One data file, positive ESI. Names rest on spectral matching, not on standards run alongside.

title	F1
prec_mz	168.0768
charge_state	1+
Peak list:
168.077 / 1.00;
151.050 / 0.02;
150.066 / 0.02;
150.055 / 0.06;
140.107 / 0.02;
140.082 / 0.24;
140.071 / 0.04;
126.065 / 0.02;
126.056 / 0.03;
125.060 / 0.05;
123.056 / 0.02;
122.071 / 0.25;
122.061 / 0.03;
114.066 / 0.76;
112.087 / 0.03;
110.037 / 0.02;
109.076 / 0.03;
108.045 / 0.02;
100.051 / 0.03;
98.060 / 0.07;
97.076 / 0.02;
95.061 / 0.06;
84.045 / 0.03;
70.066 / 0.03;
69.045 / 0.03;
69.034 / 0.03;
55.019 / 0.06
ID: Ion formula C7H10N3O2+; adduct and structure open. It comes off at 9.1 min.
Peak formulas, by exact mass: m/z 55.019 C3H3O+ loss of C4H7N3O; m/z 69.034 C4H5O+ loss of C3H5N3O; m/z 69.045 C3H5N2+ loss of C4H5NO2; m/z 70.066 C4H8N+ loss of C3H2N2O2; m/z 95.061 C5H7N2+ loss of C2H3NO2; m/z 98.060 C5H8NO+ loss of C2H2N2O; m/z 112.087 C5H10N3+ loss of C2O2; m/z 114.066 C4H8N3O+ loss of C3H2O; m/z 122.071 C6H8N3+ loss of CH2O2; m/z 140.082 C6H10N3O+ loss of CO; m/z 168.077 precursor

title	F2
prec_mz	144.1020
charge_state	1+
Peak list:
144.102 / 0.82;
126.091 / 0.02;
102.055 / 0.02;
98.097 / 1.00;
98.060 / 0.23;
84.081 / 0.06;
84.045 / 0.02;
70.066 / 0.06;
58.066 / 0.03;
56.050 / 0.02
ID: Ion formula C7H14NO2+; adduct and structure open. It comes off at 9.1 min.
Peak formulas, by exact mass: m/z 70.066 C4H8N+ loss of C3H6O2; m/z 84.081 C5H10N+ loss of C2H4O2; m/z 98.060 C5H8NO+ loss of C2H6O; m/z 98.097 C6H12N+ loss of CH2O2; m/z 144.102 precursor

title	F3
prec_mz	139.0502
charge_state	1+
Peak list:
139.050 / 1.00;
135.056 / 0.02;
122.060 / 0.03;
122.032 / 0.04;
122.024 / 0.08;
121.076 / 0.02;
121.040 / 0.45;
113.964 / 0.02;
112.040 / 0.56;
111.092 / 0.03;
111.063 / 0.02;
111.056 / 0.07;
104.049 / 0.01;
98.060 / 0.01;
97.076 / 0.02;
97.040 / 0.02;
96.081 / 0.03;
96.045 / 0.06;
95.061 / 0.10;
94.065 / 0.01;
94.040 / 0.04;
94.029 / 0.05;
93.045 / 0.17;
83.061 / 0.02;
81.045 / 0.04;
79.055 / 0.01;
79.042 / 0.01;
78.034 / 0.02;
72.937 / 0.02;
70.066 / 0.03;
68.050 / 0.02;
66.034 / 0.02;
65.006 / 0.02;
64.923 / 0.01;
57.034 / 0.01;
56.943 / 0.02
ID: Likely formula C6H6N2O2 ([M+H]+, ion C6H7N2O2+). It comes off at 9.2 min.
Ranked candidates for C6H6N2O2 [M+H]+: 2-aminonicotinic acid, Nc1ncccc1C(=O)O 0.15; 6-aminonicotinic acid, Nc1ccc(C(=O)O)cn1 0.04; something else 0.81
Peak formulas, by exact mass: m/z 81.045 C4H5N2+ loss of C2H2O2; m/z 83.061 C4H7N2+ loss of C2O2; m/z 93.045 C5H5N2+ loss of CH2O2; m/z 94.029 C5H4NO+ loss of CH3NO; m/z 95.061 C5H7N2+ loss of CO2; m/z 96.045 C5H6NO+ loss of HNCO; m/z 97.040 C4H5N2O+ loss of C2H2O; m/z 111.056 C5H7N2O+ loss of CO; m/z 112.040 C5H6NO2+ loss of HCN; m/z 121.040 C6H5N2O+ loss of H2O; m/z 122.024 C6H4NO2+ loss of NH3; m/z 139.050 precursor

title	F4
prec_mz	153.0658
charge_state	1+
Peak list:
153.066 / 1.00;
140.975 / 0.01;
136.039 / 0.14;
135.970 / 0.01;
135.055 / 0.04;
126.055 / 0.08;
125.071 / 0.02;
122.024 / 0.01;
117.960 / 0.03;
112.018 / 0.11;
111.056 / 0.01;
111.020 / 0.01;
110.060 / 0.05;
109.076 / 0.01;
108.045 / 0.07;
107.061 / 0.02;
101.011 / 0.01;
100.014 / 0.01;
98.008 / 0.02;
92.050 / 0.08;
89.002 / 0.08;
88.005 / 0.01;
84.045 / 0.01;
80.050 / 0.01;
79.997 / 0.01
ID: Likely formula C7H8N2O2 ([M+H]+, ion C7H9N2O2+). It comes off at 9.2 min.
Ranked candidates for C7H8N2O2 [M+H]+: N1-Methyl-2-pyridone-5-carboxamide, Cn1cc(C(N)=O)ccc1=O 0.24; something else 0.76
Peak formulas, by exact mass: m/z 80.050 C5H6N+ loss of C2H3NO2; m/z 84.045 C4H6NO+ loss of C3H3NO; m/z 92.050 C6H6N+ loss of CH3NO2; m/z 107.061 C6H7N2+ loss of CH2O2; m/z 108.045 C6H6NO+ loss of CH3NO; m/z 109.076 C6H9N2+ loss of CO2; m/z 110.060 C6H8NO+ loss of HNCO; m/z 111.056 C5H7N2O+ loss of C2H2O; m/z 122.024 C6H4NO2+ loss of CH5N; m/z 125.071 C6H9N2O+ loss of CO; m/z 126.055 C6H8NO2+ loss of HCN; m/z 135.055 C7H7N2O+ loss of H2O; m/z 136.039 C7H6NO2+ loss of NH3; m/z 153.066 precursor

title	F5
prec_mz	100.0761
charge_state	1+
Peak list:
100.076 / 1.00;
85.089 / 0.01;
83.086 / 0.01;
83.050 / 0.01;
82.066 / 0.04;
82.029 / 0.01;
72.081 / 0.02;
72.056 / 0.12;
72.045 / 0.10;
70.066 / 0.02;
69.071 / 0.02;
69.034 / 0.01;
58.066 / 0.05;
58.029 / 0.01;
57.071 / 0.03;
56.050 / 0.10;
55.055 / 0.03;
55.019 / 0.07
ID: Ion formula C5H10NO+; adduct and structure open. It comes off at 9.2 min.
Peak formulas, by exact mass: m/z 55.019 C3H3O+ loss of C2H7N; m/z 55.055 C4H7+ loss of CH3NO; m/z 56.050 C3H6N+ loss of C2H4O; m/z 57.071 C4H9+ loss of HNCO; m/z 58.029 C2H4NO+ loss of C3H6; m/z 58.066 C3H8N+ loss of C2H2O; m/z 69.034 C4H5O+ loss of CH5N; m/z 70.066 C4H8N+ loss of CH2O; m/z 72.045 C3H6NO+ loss of C2H4; m/z 72.081 C4H10N+ loss of CO; m/z 82.066 C5H8N+ loss of H2O; m/z 83.050 C5H7O+ loss of NH3; m/z 100.076 precursor

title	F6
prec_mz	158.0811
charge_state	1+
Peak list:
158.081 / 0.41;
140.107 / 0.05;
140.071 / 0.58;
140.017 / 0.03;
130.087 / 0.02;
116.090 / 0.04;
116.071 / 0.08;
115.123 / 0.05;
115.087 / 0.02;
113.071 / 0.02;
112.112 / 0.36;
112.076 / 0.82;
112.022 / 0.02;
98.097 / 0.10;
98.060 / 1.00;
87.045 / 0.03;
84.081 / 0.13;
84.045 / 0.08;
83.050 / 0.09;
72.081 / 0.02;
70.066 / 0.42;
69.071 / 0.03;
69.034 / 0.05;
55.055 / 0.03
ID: Ion formula C7H12NO3+; adduct and structure open. It comes off at 9.2 min.
Peak formulas, by exact mass: m/z 69.034 C4H5O+ loss of C3H7NO2; m/z 70.066 C4H8N+ loss of C3H4O3; m/z 83.050 C5H7O+ loss of C2H5NO2; m/z 84.045 C4H6NO+ loss of C3H6O2; m/z 84.081 C5H10N+ loss of C2H2O3; m/z 98.060 C5H8NO+ loss of C2H4O2; m/z 112.076 C6H10NO+ loss of CH2O2; m/z 116.071 C5H10NO2+ loss of C2H2O; m/z 140.071 C7H10NO2+ loss of H2O; m/z 158.081 precursor

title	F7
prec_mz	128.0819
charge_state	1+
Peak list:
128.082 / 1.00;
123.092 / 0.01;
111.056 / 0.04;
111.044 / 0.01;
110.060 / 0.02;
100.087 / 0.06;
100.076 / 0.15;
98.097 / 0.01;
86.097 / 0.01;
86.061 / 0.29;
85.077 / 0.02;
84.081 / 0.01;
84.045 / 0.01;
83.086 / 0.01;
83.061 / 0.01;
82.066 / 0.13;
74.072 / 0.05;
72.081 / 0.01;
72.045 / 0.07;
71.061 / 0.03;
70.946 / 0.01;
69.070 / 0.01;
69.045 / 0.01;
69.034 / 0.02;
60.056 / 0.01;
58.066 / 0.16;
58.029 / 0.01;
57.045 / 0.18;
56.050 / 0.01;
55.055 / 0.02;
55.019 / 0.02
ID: Ion formula C5H10N3O+; adduct and structure open. It comes off at 9.3 min.
Peak formulas, by exact mass: m/z 55.019 C3H3O+ loss of C2H7N3; m/z 55.055 C4H7+ loss of CH3N3O; m/z 56.050 C3H6N+ loss of C2H4N2O; m/z 57.045 C2H5N2+ loss of C3H5NO; m/z 58.066 C3H8N+ loss of C2H2N2O; m/z 69.034 C4H5O+ loss of CH5N3; m/z 71.061 C3H7N2+ loss of C2H3NO; m/z 72.045 C3H6NO+ loss of C2H4N2; m/z 72.081 C4H10N+ loss of CN2O; m/z 83.061 C4H7N2+ loss of CH3NO; m/z 85.077 C4H9N2+ loss of HNCO; m/z 86.061 C4H8NO+ loss of CH2N2; m/z 100.087 C4H10N3+ loss of CO; m/z 111.056 C5H7N2O+ loss of NH3; m/z 128.082 precursor

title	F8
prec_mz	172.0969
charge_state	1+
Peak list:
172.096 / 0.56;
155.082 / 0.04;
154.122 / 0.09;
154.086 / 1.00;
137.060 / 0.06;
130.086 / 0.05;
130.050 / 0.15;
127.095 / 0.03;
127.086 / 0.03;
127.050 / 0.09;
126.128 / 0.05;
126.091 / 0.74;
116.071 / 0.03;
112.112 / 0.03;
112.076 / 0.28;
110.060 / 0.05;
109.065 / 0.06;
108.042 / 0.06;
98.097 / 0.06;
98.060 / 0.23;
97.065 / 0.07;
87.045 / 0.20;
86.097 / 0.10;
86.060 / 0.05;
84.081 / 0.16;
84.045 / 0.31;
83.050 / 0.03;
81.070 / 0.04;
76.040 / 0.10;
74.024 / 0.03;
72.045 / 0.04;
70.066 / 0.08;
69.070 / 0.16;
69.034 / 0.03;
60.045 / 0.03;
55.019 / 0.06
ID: Likely formula C8H13NO3 ([M+H]+, ion C8H14NO3+). It comes off at 9.3 min.
Peak formulas, by exact mass: m/z 55.019 C3H3O+ loss of C5H11NO2; m/z 69.070 C5H9+ loss of C3H5NO3; m/z 70.066 C4H8N+ loss of C4H6O3; m/z 76.040 C2H6NO2+ loss of C6H8O; m/z 81.070 C6H9+ loss of C2H5NO3; m/z 84.045 C4H6NO+ loss of C4H8O2; m/z 84.081 C5H10N+ loss of C3H4O3; m/z 86.060 C4H8NO+ loss of C4H6O2; m/z 86.097 C5H12N+ loss of C3H2O3; m/z 87.045 C4H7O2+ loss of C4H7NO; m/z 97.065 C6H9O+ loss of C2H5NO2; m/z 98.060 C5H8NO+ loss of C3H6O2; m/z 98.097 C6H12N+ loss of C2H2O3; m/z 109.065 C7H9O+ loss of CH5NO2; m/z 110.060 C6H8NO+ loss of C2H6O2; m/z 112.076 C6H10NO+ loss of C2H4O2; m/z 126.091 C7H12NO+ loss of CH2O2; m/z 130.050 C5H8NO3+ loss of C3H6; m/z 130.086 C6H12NO2+ loss of C2H2O; m/z 137.060 C8H9O2+ loss of H2O + NH3; m/z 154.086 C8H12NO2+ loss of H2O; m/z 172.096 precursor

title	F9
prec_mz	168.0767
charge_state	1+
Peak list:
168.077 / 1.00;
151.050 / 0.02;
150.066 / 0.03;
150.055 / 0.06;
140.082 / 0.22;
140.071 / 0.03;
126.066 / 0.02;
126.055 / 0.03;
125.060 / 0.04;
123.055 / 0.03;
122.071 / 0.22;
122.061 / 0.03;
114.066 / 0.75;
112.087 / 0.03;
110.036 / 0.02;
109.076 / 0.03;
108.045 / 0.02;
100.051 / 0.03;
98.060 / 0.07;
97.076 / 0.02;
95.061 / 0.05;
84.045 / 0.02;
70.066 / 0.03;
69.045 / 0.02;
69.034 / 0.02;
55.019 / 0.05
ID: Ion formula C7H10N3O2+; adduct and structure open. It comes off at 9.3 min.
Peak formulas, by exact mass: m/z 55.019 C3H3O+ loss of C4H7N3O; m/z 95.061 C5H7N2+ loss of C2H3NO2; m/z 98.060 C5H8NO+ loss of C2H2N2O; m/z 100.051 C3H6N3O+ loss of C4H4O; m/z 114.066 C4H8N3O+ loss of C3H2O; m/z 122.071 C6H8N3+ loss of CH2O2; m/z 140.082 C6H10N3O+ loss of CO; m/z 168.077 precursor

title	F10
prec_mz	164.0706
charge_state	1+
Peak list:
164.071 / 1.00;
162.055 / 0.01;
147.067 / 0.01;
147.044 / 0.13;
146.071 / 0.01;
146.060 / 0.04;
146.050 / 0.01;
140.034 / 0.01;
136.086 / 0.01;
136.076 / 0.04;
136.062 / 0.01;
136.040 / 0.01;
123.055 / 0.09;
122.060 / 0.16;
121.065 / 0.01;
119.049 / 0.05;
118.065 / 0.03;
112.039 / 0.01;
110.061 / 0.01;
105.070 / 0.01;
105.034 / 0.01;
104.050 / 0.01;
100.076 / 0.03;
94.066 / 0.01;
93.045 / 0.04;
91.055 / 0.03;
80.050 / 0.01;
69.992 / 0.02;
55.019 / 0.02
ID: Ion formula C9H10NO2+; adduct and structure open. It comes off at 9.3 min.
Peak formulas, by exact mass: m/z 55.019 C3H3O+ loss of C6H7NO; m/z 69.992 C2NO2+ loss of C7H10; m/z 80.050 C5H6N+ loss of C4H4O2; m/z 91.055 C7H7+ loss of C2H3NO2; m/z 94.066 C6H8N+ loss of C3H2O2; m/z 105.034 C7H5O+ loss of C2H5NO; m/z 105.070 C8H9+ loss of CHNO2; m/z 112.039 C5H6NO2+ loss of C4H4; m/z 118.065 C8H8N+ loss of CH2O2; m/z 119.049 C8H7O+ loss of CH3NO; m/z 121.065 C8H9O+ loss of HNCO; m/z 122.060 C7H8NO+ loss of C2H2O; m/z 136.040 C7H6NO2+ loss of C2H4; m/z 136.076 C8H10NO+ loss of CO; m/z 146.060 C9H8NO+ loss of H2O; m/z 147.044 C9H7O2+ loss of NH3; m/z 164.071 precursor

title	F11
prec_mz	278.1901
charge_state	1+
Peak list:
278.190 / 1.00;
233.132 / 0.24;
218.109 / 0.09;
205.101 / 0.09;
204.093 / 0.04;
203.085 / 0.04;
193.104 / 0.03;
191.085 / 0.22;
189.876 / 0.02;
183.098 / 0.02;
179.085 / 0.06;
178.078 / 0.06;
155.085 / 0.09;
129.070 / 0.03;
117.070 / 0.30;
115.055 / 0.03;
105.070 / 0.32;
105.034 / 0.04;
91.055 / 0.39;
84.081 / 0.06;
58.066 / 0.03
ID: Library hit: Amitriptyline; C20H23N; [M+H]+; C1(=CCCN(C)C)c2ccccc2CCc2ccccc21. Compound class: Benzenoids / Dibenzocycloheptenes. It comes off at 9.3 min.
Peak formulas, by exact mass: m/z 58.066 C3H8N+ dimethyliminium; m/z 84.081 C5H10N+ loss of C15H14; m/z 91.055 C7H7+ benzyl/tropylium; m/z 105.070 C8H9+ loss of C12H15N; m/z 115.055 C9H7+ loss of C11H17N; m/z 117.070 C9H9+ loss of C11H15N; m/z 129.070 C10H9+ loss of C10H15N; m/z 155.085 C12H11+ loss of C8H13N; m/z 178.078 C14H10+•; m/z 179.085 C14H11+ loss of C6H13N; m/z 191.085 C15H11+ loss of C5H13N; m/z 204.093 C16H12+•; m/z 205.101 C16H13+ (*C=C1c2ccccc2CCc2ccccc21); m/z 218.109 C17H14+•; m/z 233.132 C18H17+ loss of C2H7N; m/z 278.190 precursor

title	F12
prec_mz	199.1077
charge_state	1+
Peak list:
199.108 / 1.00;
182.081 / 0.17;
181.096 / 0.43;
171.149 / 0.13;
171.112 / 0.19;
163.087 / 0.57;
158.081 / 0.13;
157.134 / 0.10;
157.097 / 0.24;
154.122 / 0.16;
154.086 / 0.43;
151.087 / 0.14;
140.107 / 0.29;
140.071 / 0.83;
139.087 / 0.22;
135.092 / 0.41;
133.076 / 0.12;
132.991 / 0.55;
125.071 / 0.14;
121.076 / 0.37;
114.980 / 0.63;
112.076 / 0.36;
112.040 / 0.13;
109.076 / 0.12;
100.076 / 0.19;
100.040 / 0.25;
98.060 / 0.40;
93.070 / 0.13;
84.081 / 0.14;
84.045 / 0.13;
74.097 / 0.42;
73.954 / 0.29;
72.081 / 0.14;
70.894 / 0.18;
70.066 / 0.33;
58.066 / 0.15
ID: Ion formula C9H15N2O3+; adduct and structure open. It comes off at 9.3 min.
Peak formulas, by exact mass: m/z 58.066 C3H8N+ loss of C6H7NO3; m/z 70.066 C4H8N+ loss of C5H7NO3; m/z 72.081 C4H10N+ loss of C5H5NO3; m/z 74.097 C4H12N+ loss of C5H3NO3; m/z 84.045 C4H6NO+ loss of C5H9NO2; m/z 84.081 C5H10N+ loss of C4H5NO3; m/z 93.070 C7H9+ loss of C2H6N2O3; m/z 98.060 C5H8NO+ loss of C4H7NO2; m/z 100.040 C4H6NO2+ loss of C5H9NO; m/z 100.076 C5H10NO+ loss of C4H5NO2; m/z 109.076 C6H9N2+ loss of C3H6O3; m/z 112.040 C5H6NO2+ loss of C4H9NO; m/z 112.076 C6H10NO+ loss of C3H5NO2; m/z 121.076 C7H9N2+ loss of C2H6O3; m/z 125.071 C6H9N2O+ loss of C3H6O2; m/z 133.076 C8H9N2+ loss of CH6O3; m/z 135.092 C8H11N2+ loss of CH2O2 + H2O; m/z 139.087 C7H11N2O+ loss of C2H4O2; m/z 140.071 C7H10NO2+ loss of C2H5NO; m/z 140.107 C8H14NO+ loss of CHNO2; m/z 151.087 C8H11N2O+ loss of CH4O2; m/z 154.086 C8H12NO2+ loss of CH3NO; m/z 157.097 C7H13N2O2+ loss of C2H2O; m/z 158.081 C7H12NO3+ loss of C2H3N; m/z 163.087 C9H11N2O+ loss of 2 H2O; m/z 171.112 C8H15N2O2+ loss of CO; m/z 182.081 C9H12NO3+ loss of NH3; m/z 199.108 precursor

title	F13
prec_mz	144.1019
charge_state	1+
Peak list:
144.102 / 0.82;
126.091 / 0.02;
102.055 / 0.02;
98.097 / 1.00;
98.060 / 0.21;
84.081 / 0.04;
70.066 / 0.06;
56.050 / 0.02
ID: Ion formula C7H14NO2+; adduct and structure open. It comes off at 9.3 min.
Peak formulas, by exact mass: m/z 70.066 C4H8N+ loss of C3H6O2; m/z 84.081 C5H10N+ loss of C2H4O2; m/z 98.060 C5H8NO+ loss of C2H6O; m/z 98.097 C6H12N+ loss of CH2O2; m/z 144.102 precursor

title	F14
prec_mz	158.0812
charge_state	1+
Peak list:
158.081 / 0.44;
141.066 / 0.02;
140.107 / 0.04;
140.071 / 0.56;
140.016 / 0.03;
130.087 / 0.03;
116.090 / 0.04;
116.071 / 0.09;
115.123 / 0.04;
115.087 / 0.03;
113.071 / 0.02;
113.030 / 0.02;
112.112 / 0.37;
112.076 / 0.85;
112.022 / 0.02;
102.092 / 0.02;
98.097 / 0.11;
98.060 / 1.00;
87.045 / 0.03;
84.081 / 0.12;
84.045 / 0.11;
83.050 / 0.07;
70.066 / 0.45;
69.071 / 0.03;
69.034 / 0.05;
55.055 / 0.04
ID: Ion formula C7H12NO3+; adduct and structure open. It comes off at 9.4 min.
Peak formulas, by exact mass: m/z 69.034 C4H5O+ loss of C3H7NO2; m/z 70.066 C4H8N+ loss of C3H4O3; m/z 83.050 C5H7O+ loss of C2H5NO2; m/z 84.045 C4H6NO+ loss of C3H6O2; m/z 84.081 C5H10N+ loss of C2H2O3; m/z 98.060 C5H8NO+ loss of C2H4O2; m/z 112.076 C6H10NO+ loss of CH2O2; m/z 116.071 C5H10NO2+ loss of C2H2O; m/z 140.071 C7H10NO2+ loss of H2O; m/z 158.081 precursor

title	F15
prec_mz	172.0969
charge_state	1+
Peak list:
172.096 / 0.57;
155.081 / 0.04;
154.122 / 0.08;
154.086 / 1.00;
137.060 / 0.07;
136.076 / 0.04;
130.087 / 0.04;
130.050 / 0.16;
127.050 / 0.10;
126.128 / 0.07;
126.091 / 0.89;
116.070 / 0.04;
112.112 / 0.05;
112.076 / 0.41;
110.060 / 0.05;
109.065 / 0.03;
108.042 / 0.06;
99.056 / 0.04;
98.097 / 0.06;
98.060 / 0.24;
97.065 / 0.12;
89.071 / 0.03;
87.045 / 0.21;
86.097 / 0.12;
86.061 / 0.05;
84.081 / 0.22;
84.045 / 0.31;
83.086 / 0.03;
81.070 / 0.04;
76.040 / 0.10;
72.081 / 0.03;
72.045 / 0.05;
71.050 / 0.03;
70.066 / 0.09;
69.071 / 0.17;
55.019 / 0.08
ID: Likely formula C8H13NO3 ([M+H]+, ion C8H14NO3+). It comes off at 9.5 min.
Peak formulas, by exact mass: m/z 55.019 C3H3O+ loss of C5H11NO2; m/z 69.071 C5H9+ loss of C3H5NO3; m/z 70.066 C4H8N+ loss of C4H6O3; m/z 72.045 C3H6NO+ loss of C5H8O2; m/z 76.040 C2H6NO2+ loss of C6H8O; m/z 81.070 C6H9+ loss of C2H5NO3; m/z 84.045 C4H6NO+ loss of C4H8O2; m/z 84.081 C5H10N+ loss of C3H4O3; m/z 86.061 C4H8NO+ loss of C4H6O2; m/z 86.097 C5H12N+ loss of C3H2O3; m/z 87.045 C4H7O2+ loss of C4H7NO; m/z 97.065 C6H9O+ loss of C2H5NO2; m/z 98.060 C5H8NO+ loss of C3H6O2; m/z 98.097 C6H12N+ loss of C2H2O3; m/z 110.060 C6H8NO+ loss of C2H6O2; m/z 112.076 C6H10NO+ loss of C2H4O2; m/z 116.070 C5H10NO2+ loss of C3H4O; m/z 126.091 C7H12NO+ loss of CH2O2; m/z 130.050 C5H8NO3+ loss of C3H6; m/z 136.076 C8H10NO+ loss of 2 H2O; m/z 137.060 C8H9O2+ loss of H2O + NH3; m/z 154.086 C8H12NO2+ loss of H2O; m/z 172.096 precursor

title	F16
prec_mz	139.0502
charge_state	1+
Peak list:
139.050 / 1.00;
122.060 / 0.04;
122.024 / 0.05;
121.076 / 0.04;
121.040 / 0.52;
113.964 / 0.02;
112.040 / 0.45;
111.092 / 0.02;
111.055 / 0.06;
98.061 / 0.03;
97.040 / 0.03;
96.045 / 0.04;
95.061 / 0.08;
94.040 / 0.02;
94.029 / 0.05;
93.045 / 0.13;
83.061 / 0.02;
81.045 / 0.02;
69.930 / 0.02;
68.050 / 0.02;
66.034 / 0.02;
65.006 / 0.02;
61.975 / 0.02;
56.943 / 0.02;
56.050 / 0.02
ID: Likely formula C6H6N2O2 ([M+H]+, ion C6H7N2O2+). It comes off at 9.5 min.
Ranked candidates for C6H6N2O2 [M+H]+: 2-aminonicotinic acid, Nc1ncccc1C(=O)O 0.15; 6-aminonicotinic acid, Nc1ccc(C(=O)O)cn1 0.04; something else 0.81
Peak formulas, by exact mass: m/z 68.050 C4H6N+ loss of C2HNO2; m/z 81.045 C4H5N2+ loss of C2H2O2; m/z 93.045 C5H5N2+ loss of CH2O2; m/z 94.029 C5H4NO+ loss of CH3NO; m/z 95.061 C5H7N2+ loss of CO2; m/z 96.045 C5H6NO+ loss of HNCO; m/z 97.040 C4H5N2O+ loss of C2H2O; m/z 111.055 C5H7N2O+ loss of CO; m/z 112.040 C5H6NO2+ loss of HCN; m/z 121.040 C6H5N2O+ loss of H2O; m/z 122.024 C6H4NO2+ loss of NH3; m/z 139.050 precursor

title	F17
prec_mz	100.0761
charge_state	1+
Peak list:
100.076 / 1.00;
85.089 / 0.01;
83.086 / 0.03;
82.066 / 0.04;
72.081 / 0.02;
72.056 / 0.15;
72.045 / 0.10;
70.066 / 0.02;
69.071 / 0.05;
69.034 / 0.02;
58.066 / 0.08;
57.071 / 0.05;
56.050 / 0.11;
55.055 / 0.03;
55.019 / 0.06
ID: Ion formula C5H10NO+; adduct and structure open. It comes off at 9.5 min.
Peak formulas, by exact mass: m/z 55.019 C3H3O+ loss of C2H7N; m/z 55.055 C4H7+ loss of CH3NO; m/z 56.050 C3H6N+ loss of C2H4O; m/z 57.071 C4H9+ loss of HNCO; m/z 58.066 C3H8N+ loss of C2H2O; m/z 69.034 C4H5O+ loss of CH5N; m/z 70.066 C4H8N+ loss of CH2O; m/z 72.045 C3H6NO+ loss of C2H4; m/z 72.081 C4H10N+ loss of CO; m/z 82.066 C5H8N+ loss of H2O; m/z 100.076 precursor

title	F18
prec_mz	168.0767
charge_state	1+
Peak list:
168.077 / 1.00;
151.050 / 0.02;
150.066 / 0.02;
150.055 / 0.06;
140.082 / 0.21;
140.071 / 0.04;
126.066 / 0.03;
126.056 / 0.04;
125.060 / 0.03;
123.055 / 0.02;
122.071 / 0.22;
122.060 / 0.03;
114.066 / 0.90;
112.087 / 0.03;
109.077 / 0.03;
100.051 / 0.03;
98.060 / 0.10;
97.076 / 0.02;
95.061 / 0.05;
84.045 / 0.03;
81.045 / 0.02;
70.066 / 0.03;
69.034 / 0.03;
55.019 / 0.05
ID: Ion formula C7H10N3O2+; adduct and structure open. It comes off at 9.5 min.
Peak formulas, by exact mass: m/z 55.019 C3H3O+ loss of C4H7N3O; m/z 95.061 C5H7N2+ loss of C2H3NO2; m/z 98.060 C5H8NO+ loss of C2H2N2O; m/z 114.066 C4H8N3O+ loss of C3H2O; m/z 122.071 C6H8N3+ loss of CH2O2; m/z 126.056 C6H8NO2+ loss of CH2N2; m/z 140.082 C6H10N3O+ loss of CO; m/z 168.077 precursor

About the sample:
MS platform: Q Exactive Plus
Study design: Swab extracts in 50% ethanol were compared with standards, blanks and pooled QC runs.
Run type: standard
Material: carnitine standard
Method: positive mode, Q Exactive Plus
Data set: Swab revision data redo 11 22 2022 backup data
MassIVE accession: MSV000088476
